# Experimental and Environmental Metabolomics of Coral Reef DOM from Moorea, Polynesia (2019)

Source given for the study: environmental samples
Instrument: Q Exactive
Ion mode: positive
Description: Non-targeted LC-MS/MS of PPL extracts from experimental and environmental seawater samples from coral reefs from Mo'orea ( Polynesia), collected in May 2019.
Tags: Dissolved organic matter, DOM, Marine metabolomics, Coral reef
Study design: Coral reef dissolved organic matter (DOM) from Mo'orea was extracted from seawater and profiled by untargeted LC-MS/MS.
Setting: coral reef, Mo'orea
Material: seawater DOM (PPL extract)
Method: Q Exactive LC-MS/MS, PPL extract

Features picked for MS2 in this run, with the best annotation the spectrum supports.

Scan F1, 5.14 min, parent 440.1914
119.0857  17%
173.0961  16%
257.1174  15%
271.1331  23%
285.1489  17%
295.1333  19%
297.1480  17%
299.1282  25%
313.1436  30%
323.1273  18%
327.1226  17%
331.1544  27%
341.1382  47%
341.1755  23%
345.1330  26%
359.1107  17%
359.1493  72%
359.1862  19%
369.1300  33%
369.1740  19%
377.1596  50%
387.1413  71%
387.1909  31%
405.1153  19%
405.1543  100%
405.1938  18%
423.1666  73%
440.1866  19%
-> Likely formula C21H26O9 ([M+NH4]+, ion C21H30NO9+). Confidence 0.95.
Peak formulas, by exact mass: 119.0857 C9H11+; 173.0961 C12H13O+; 257.1174 C16H17O3+ (loss of C5H13NO6); 271.1331 C17H19O3+ (loss of C4H11NO6); 285.1489 C18H21O3+ (loss of C3H9NO6); 295.1333 C19H19O3+ (loss of C2H11NO6); 297.1480 C19H21O3+ (loss of C2H9NO6); 299.1282 C18H19O4+ (loss of C3H11NO5); 313.1436 C19H21O4+ (loss of C2H9NO5); 323.1273 C20H19O4+ (loss of CH11NO5); 327.1226 C19H19O5+ (loss of C2H11NO4); 331.1544 C19H23O5+ (loss of C2H7NO4); 341.1382 C20H21O5+ (loss of CH9NO4); 345.1330 C19H21O6+ (loss of C2H9NO3); 359.1493 C20H23O6+ (loss of CH7NO3); 377.1596 C20H25O7+ (loss of CH5NO2); 405.1543 C21H25O8+ (loss of H2O + NH3); 440.1866 C21H30NO9+ (precursor)

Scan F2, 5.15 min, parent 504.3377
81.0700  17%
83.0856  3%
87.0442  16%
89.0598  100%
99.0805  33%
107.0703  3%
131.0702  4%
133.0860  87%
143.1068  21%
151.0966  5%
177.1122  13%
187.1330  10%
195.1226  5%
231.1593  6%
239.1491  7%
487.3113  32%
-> Likely formula C22H46O11 ([M+NH4]+, ion C22H50NO11+). Likely class: Organooxygen compounds. Confidence 1.00.
Peak formulas, by exact mass: 81.0700 C6H9+; 87.0442 C4H7O2+; 89.0598 C4H9O2+; 99.0805 C6H11O+; 131.0702 C6H11O3+; 133.0860 C6H13O3+; 143.1068 C8H15O2+; 151.0966 C6H15O4+; 177.1122 C8H17O4+; 187.1330 C10H19O3+; 195.1226 C8H19O5+; 231.1593 C12H23O4+; 239.1491 C10H23O6+; 487.3113 C22H47O11+ (loss of NH3)

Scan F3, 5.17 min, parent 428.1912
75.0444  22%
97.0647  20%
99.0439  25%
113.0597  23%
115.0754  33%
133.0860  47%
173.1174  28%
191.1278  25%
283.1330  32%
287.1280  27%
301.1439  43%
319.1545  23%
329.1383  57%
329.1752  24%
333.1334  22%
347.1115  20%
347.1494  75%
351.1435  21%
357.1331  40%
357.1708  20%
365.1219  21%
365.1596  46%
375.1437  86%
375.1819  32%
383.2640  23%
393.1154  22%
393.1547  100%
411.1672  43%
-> Likely formula C20H26O9 ([M+NH4]+, ion C20H30NO9+). Confidence 0.98.
Peak formulas, by exact mass: 75.0444 C3H7O2+; 97.0647 C6H9O+; 99.0439 C5H7O2+; 113.0597 C6H9O2+; 115.0754 C6H11O2+; 133.0860 C6H13O3+; 173.1174 C9H17O3+; 191.1278 C9H19O4+; 283.1330 C18H19O3+ (loss of C2H11NO6); 287.1280 C17H19O4+ (loss of C3H11NO5); 301.1439 C18H21O4+ (loss of C2H9NO5); 319.1545 C18H23O5+ (loss of C2H7NO4); 329.1383 C19H21O5+ (loss of CH9NO4); 333.1334 C18H21O6+ (loss of C2H9NO3); 347.1494 C19H23O6+ (loss of CH7NO3); 351.1435 C18H23O7+ (loss of C2H7NO2); 357.1331 C20H21O6+ (loss of H9NO3); 365.1596 C19H25O7+ (loss of CH5NO2); 375.1437 C20H23O7+ (loss of 2 H2O + NH3); 393.1547 C20H25O8+ (loss of H2O + NH3)
